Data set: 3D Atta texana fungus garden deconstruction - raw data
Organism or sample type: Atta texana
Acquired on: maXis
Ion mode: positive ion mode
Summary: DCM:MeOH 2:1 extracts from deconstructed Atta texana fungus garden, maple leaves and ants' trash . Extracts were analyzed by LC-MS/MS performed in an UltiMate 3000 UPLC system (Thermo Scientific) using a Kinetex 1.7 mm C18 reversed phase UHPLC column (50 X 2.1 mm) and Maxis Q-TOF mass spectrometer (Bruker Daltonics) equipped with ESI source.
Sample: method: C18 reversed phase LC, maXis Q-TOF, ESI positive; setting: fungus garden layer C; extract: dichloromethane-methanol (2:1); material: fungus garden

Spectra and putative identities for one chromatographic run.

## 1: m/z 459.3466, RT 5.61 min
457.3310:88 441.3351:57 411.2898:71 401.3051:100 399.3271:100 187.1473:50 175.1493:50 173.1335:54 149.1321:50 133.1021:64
The ion is C29H47O4+. Confidence 0.99.
Annotated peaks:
  149.1321 = C11H17+
  187.1473 = C14H19+
  399.3271 = C27H43O2+
  401.3051 = C26H41O3+
  411.2898 = C27H39O3+
  441.3351 = C29H45O3+

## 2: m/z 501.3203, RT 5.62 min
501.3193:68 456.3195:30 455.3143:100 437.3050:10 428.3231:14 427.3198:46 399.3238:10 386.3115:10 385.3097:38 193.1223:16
Ion C30H45O6+, likely [M+H]+ of C30H44O6; structure open. Confidence 0.97.
Annotated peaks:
  193.1223 = C12H17O2+
  385.3097 = C26H41O2+
  399.3238 = C27H43O2+
  427.3198 = C28H43O3+
  437.3050 = C29H41O3+
  455.3143 = C29H43O4+
  501.3193 = precursor

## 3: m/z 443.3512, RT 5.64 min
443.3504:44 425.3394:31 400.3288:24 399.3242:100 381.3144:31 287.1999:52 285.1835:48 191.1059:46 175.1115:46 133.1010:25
The ion is C29H47O3+. Likely class: Steroids and steroid derivatives. Confidence 1.00.
Annotated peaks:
  175.1115 = C12H15O+
  191.1059 = C12H15O2+
  285.1835 = C19H25O2+
  287.1999 = C19H27O2+
  381.3144 = C27H41O+
  399.3242 = C27H43O2+
  425.3394 = C29H45O2+
  443.3504 = precursor

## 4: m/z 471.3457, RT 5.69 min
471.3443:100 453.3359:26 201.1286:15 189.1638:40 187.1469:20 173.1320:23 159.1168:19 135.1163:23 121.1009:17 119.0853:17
The ion is C30H47O4+. Confidence 1.00.
Annotated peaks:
  119.0853 = C9H11+
  135.1163 = C10H15+
  159.1168 = C12H15+
  189.1638 = C14H21+
  453.3359 = C30H45O3+
  471.3443 = precursor

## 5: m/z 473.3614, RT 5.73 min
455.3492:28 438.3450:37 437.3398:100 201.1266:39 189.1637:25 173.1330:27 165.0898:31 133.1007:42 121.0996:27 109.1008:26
The ion is C30H49O4+. Confidence 1.00.
Annotated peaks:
  109.1008 = C8H13+
  189.1637 = C14H21+
  201.1266 = C14H17O+
  437.3398 = C30H45O2+
  455.3492 = C30H47O3+

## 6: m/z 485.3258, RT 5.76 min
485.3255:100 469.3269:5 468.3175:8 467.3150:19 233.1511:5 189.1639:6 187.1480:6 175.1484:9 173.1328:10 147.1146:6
Ion C30H45O5+, likely [M+H]+ of C30H44O5; structure open. Confidence 0.93.
Annotated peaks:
  175.1484 = C13H19+
  187.1480 = C14H19+
  189.1639 = C14H21+
  467.3150 = C30H43O4+
  485.3255 = precursor

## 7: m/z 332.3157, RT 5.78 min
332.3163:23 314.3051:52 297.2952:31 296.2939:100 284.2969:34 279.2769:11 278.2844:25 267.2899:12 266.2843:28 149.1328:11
Ion C19H42NO3+, likely [M+H]+ of C19H41NO3; structure open. Confidence 0.95.
Annotated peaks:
  149.1328 = C11H17+
  266.2843 = C18H36N+
  278.2844 = C19H36N+
  296.2939 = C19H38NO+
  314.3051 = C19H40NO2+
  332.3163 = precursor

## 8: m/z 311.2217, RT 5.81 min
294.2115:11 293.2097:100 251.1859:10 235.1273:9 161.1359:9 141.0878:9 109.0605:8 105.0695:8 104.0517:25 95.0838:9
The ion is C18H31O4+. Confidence 0.95.
Annotated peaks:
  105.0695 = C8H9+
  293.2097 = C18H29O3+

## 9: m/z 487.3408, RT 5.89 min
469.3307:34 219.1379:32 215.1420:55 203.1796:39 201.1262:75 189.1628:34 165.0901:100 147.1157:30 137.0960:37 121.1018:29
Ion C30H47O5+, likely [M+H]+ of C30H46O5; structure open. Likely class: Prenol lipids. Confidence 0.98.
Annotated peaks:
  137.0960 = C9H13O+
  165.0901 = C10H13O2+
  189.1628 = C14H21+
  201.1262 = C14H17O+
  203.1796 = C15H23+
  215.1420 = C15H19O+
  219.1379 = C14H19O2+
  469.3307 = C30H45O4+

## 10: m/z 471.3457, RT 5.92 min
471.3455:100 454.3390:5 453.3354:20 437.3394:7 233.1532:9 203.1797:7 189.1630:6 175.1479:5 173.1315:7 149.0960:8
Ion C30H47O4+, likely [M+H]+ of C30H46O4; structure open. Confidence 0.85.
Ranked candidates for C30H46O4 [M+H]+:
  enoxolone, CC1(C(=O)O)CCC2(C)CCC3(C)C(=CC(=O)C4C5(C)CCC(O)C(C)(C)C5CCC43C)C2C1 (38%)
  CC(=CCCC(CO)C1CCC2(C)C3=C(CCC12C)C1(C)CCC(=O)C(C)(C)C1CC3)C(=O)O (7%)
  11-Keto-beta-boswellic acid, CC1CCC2(C)CCC3(C)C(=CC(=O)C4C5(C)CCC(O)C(C)(C(=O)O)C5CCC43C)C2C1C (5%)
  other (50%)
Annotated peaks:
  149.0960 = C10H13O+
  175.1479 = C13H19+
  189.1630 = C14H21+
  203.1797 = C15H23+
  233.1532 = C15H21O2+
  453.3354 = C30H45O3+
  471.3455 = precursor

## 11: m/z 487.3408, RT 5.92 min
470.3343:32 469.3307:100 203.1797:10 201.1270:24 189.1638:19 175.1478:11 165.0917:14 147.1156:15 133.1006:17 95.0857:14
Ion C30H47O5+, likely [M+H]+ of C30H46O5; structure open. Confidence 0.98.
Annotated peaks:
  95.0857 = C7H11+
  165.0917 = C10H13O2+
  175.1478 = C13H19+
  189.1638 = C14H21+
  201.1270 = C14H17O+
  203.1797 = C15H23+
  469.3307 = C30H45O4+

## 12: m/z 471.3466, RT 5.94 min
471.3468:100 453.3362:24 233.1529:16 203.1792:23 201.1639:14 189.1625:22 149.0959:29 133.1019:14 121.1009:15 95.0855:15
Ion C30H47O4+, likely [M+H]+ of C30H46O4; structure open. Confidence 0.76.
Ranked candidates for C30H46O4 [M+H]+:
  enoxolone, CC1(C(=O)O)CCC2(C)CCC3(C)C(=CC(=O)C4C5(C)CCC(O)C(C)(C)C5CCC43C)C2C1 (15%)
  C=C(C)C1CCC2(C(=O)O)CCC3(C)C(CCC4C5(C)CCC(=O)C(C)(C)C5C(O)CC43C)C12 (14%)
  11-Keto-beta-boswellic acid, CC1CCC2(C)CCC3(C)C(=CC(=O)C4C5(C)CCC(O)C(C)(C(=O)O)C5CCC43C)C2C1C (6%)
  other (65%)
Annotated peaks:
  95.0855 = C7H11+
  149.0959 = C10H13O+
  201.1639 = C15H21+
  203.1792 = C15H23+
  233.1529 = C15H21O2+
  453.3362 = C30H45O3+
  471.3468 = precursor

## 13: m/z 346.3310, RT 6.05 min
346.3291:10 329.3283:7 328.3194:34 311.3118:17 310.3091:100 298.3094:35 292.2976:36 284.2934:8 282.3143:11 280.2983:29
Ion C20H44NO3+, likely [M+H]+ of C20H43NO3; structure open. Confidence 0.98.
Annotated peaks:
  280.2983 = C19H38N+
  282.3143 = C19H40N+
  284.2934 = C18H38NO+
  298.3094 = C19H40NO+
  310.3091 = C20H40NO+
  328.3194 = C20H42NO2+
  346.3291 = precursor

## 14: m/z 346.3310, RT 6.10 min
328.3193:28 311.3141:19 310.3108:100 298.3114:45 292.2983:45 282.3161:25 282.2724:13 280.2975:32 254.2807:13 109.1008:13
Ion C20H44NO3+, likely [M+H]+ of C20H43NO3; structure open. Confidence 0.95.
Annotated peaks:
  109.1008 = C8H13+
  282.3161 = C19H40N+
  292.2983 = C20H38N+
  298.3114 = C19H40NO+
  310.3108 = C20H40NO+
  328.3193 = C20H42NO2+

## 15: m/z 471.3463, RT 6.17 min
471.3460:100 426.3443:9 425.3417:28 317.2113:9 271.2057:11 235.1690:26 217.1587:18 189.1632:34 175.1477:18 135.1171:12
Tentative: enoxolone (C30H46O4, [M+H]+), OC(=O)C1(C)CCC2(C)CCC3(C)C(=CC(=O)C4C5(C)CCC(O)C(C)(C)C5CCC43C)C2C1, or a close isomer. The spectrum does not separate it from CC1(C(=O)O)CCC2(C)CCC3(C)C(=C2C1)CC(=O)C1C2(C)CCC(O)C(C)(C)C2CCC13C. Class: Prenol lipids.
Annotated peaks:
  135.1171 = C10H15+
  175.1477 = C13H19+
  189.1632 = C14H21+
  217.1587 = C15H21O+
  235.1690 = C15H23O2+
  271.2057 = C19H27O+
  317.2113 = C20H29O3+
  425.3417 = C29H45O2+
  471.3460 = precursor

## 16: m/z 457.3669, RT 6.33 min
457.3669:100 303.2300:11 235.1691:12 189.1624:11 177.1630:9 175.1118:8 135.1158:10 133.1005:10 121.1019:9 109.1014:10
The ion is C30H49O3+. Likely class: Prenol lipids. Confidence 1.00.
Annotated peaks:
  109.1014 = C8H13+
  135.1158 = C10H15+
  175.1118 = C12H15O+
  177.1630 = C13H21+
  235.1691 = C15H23O2+
  303.2300 = C20H31O2+
  457.3669 = precursor

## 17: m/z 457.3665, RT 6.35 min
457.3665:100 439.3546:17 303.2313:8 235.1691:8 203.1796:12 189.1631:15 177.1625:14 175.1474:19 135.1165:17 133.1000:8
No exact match. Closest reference: Soyaspongenol C, CC1(C)C=CC2(C)CCC3(C)C(=CCC4C5(C)CCC(O)C(C)(CO)C5CCC43C)C2C1 ([M+H]+ 441.3727), shifted by +15.9949 (+O). 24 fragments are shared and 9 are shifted. Ion C30H49O3+, neutral C30H48O3. The link is tentative.
Annotated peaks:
  135.1165 = C10H15+
  175.1474 = C13H19+
  189.1631 = C14H21+
  203.1796 = C15H23+
  235.1691 = C15H23O2+
  439.3546 = C30H47O2+
  457.3665 = precursor

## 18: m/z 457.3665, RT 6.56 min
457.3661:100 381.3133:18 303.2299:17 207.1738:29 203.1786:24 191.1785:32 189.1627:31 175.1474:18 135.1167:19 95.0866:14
The ion is C30H49O3+. Confidence 1.00.
Annotated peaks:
  135.1167 = C10H15+
  175.1474 = C13H19+
  189.1627 = C14H21+
  191.1785 = C14H23+
  203.1786 = C15H23+
  207.1738 = C14H23O+
  381.3133 = C27H41O+
  457.3661 = precursor

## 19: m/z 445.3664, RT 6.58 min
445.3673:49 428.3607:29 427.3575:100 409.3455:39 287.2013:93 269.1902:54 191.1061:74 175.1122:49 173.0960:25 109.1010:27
The ion is C29H49O3+. Likely class: Steroids and steroid derivatives. Confidence 1.00.
Annotated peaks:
  109.1010 = C8H13+
  173.0960 = C12H13O+
  175.1122 = C12H15O+
  191.1061 = C12H15O2+
  287.2013 = C19H27O2+
  409.3455 = C29H45O+
  427.3575 = C29H47O2+
  445.3673 = precursor

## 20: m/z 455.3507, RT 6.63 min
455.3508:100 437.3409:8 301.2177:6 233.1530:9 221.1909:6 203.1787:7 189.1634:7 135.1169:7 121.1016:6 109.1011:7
Ion C30H47O3+, likely [M+H]+ of C30H46O3; structure open. Likely class: Prenol lipids. Confidence 0.91.
Annotated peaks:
  109.1011 = C8H13+
  135.1169 = C10H15+
  189.1634 = C14H21+
  203.1787 = C15H23+
  221.1909 = C15H25O+
  233.1530 = C15H21O2+
  437.3409 = C30H45O2+
  455.3508 = precursor

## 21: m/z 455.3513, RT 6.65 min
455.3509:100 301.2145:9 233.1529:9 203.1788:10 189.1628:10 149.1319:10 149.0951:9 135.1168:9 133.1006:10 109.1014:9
Ion C30H47O3+, likely [M+H]+ of C30H46O3; structure open. Likely class: Prenol lipids. Confidence 0.92.
Annotated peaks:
  109.1014 = C8H13+
  135.1168 = C10H15+
  149.0951 = C10H13O+
  149.1319 = C11H17+
  189.1628 = C14H21+
  203.1788 = C15H23+
  233.1529 = C15H21O2+
  301.2145 = C20H29O2+
  455.3509 = precursor

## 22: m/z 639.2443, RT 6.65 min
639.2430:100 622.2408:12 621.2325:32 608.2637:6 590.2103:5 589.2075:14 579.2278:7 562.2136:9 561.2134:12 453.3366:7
Ion C35H35N4O8+, likely [M+H]+ of C35H34N4O8; structure open. Confidence 0.94.
Annotated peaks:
  561.2134 = C33H29N4O5+
  589.2075 = C34H29N4O6+
  621.2325 = C35H33N4O7+
  622.2408 = C35H34N4O7+•
  639.2430 = precursor

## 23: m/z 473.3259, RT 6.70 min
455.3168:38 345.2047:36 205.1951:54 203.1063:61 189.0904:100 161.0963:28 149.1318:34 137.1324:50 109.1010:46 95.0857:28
Best ion formula, uncertain: C29H45O5+. Confidence 0.65.
Annotated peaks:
  95.0857 = C7H11+
  109.1010 = C8H13+
  137.1324 = C10H17+
  149.1318 = C11H17+
  161.0963 = C11H13O+
  189.0904 = C12H13O2+
  203.1063 = C13H15O2+
  205.1951 = C15H25+
  345.2047 = C21H29O4+
  455.3168 = C29H43O4+

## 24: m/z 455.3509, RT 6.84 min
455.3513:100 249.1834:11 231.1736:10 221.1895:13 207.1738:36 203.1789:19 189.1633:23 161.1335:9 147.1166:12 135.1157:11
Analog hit: Oleanolic acid | CC1(C)CCC2(C(=O)O)CCC3(C)C(=CCC4C5(C)CCC(O)C(C)(C)C5CCC43C)C2C1 | [M+H-H2O]+ | delta +15.9949 | +O. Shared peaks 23, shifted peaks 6. Ion formula C30H47O3+. The formula is firmer than the structure.
Annotated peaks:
  189.1633 = C14H21+
  203.1789 = C15H23+
  207.1738 = C14H23O+
  221.1895 = C15H25O+
  231.1736 = C16H23O+
  249.1834 = C16H25O2+
  455.3513 = precursor

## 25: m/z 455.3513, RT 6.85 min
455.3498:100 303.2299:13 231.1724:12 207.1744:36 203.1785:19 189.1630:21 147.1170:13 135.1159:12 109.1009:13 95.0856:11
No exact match. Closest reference: Oleanolic acid, CC1(C)CCC2(C(=O)O)CCC3(C)C(=CCC4C5(C)CCC(O)C(C)(C)C5CCC43C)C2C1 ([M+H-H2O]+ 439.3571), shifted by +15.9949 (+O). 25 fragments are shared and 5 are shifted. That gives C30H47O3+. The scaffold is a hypothesis.
Annotated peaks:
  95.0856 = C7H11+
  109.1009 = C8H13+
  135.1159 = C10H15+
  189.1630 = C14H21+
  203.1785 = C15H23+
  207.1744 = C14H23O+
  455.3498 = precursor

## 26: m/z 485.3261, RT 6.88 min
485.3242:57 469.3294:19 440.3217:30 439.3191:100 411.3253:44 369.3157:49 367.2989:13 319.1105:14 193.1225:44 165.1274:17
The ion is C30H45O5+. Confidence 0.99.
Annotated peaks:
  165.1274 = C11H17O+
  193.1225 = C12H17O2+
  367.2989 = C26H39O+
  369.3157 = C26H41O+
  411.3253 = C28H43O2+
  439.3191 = C29H43O3+
  485.3242 = precursor

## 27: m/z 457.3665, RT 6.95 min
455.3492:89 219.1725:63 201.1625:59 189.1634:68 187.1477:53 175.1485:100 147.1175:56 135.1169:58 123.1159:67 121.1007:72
The ion is C30H49O3+. Confidence 1.00.
Annotated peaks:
  123.1159 = C9H15+
  135.1169 = C10H15+
  175.1485 = C13H19+
  187.1477 = C14H19+
  189.1634 = C14H21+

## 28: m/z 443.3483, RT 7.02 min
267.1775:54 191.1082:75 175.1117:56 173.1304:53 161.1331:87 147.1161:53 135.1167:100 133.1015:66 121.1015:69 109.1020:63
The ion is C27H48NaO3+. Confidence 0.93.
Annotated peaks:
  109.1020 = C8H13+
  135.1167 = C10H15+
  161.1331 = C12H17+
  175.1117 = C12H15O+

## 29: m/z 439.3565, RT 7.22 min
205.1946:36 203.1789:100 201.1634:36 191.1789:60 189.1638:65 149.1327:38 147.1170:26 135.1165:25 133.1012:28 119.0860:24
The ion is C30H47O2+. Likely class: Prenol lipids. Confidence 1.00.
Annotated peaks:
  119.0860 = C9H11+
  135.1165 = C10H15+
  149.1327 = C11H17+
  189.1638 = C14H21+
  191.1789 = C14H23+
  201.1634 = C15H21+
  203.1789 = C15H23+
  205.1946 = C15H25+

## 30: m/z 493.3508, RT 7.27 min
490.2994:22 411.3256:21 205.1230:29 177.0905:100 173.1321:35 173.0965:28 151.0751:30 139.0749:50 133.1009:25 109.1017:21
The ion is C29H49O6+. Confidence 0.94.
Annotated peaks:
  109.1017 = C8H13+
  139.0749 = C8H11O2+
  151.0751 = C9H11O2+
  173.0965 = C12H13O+
  177.0905 = C11H13O2+
  205.1230 = C13H17O2+
  411.3256 = C28H43O2+
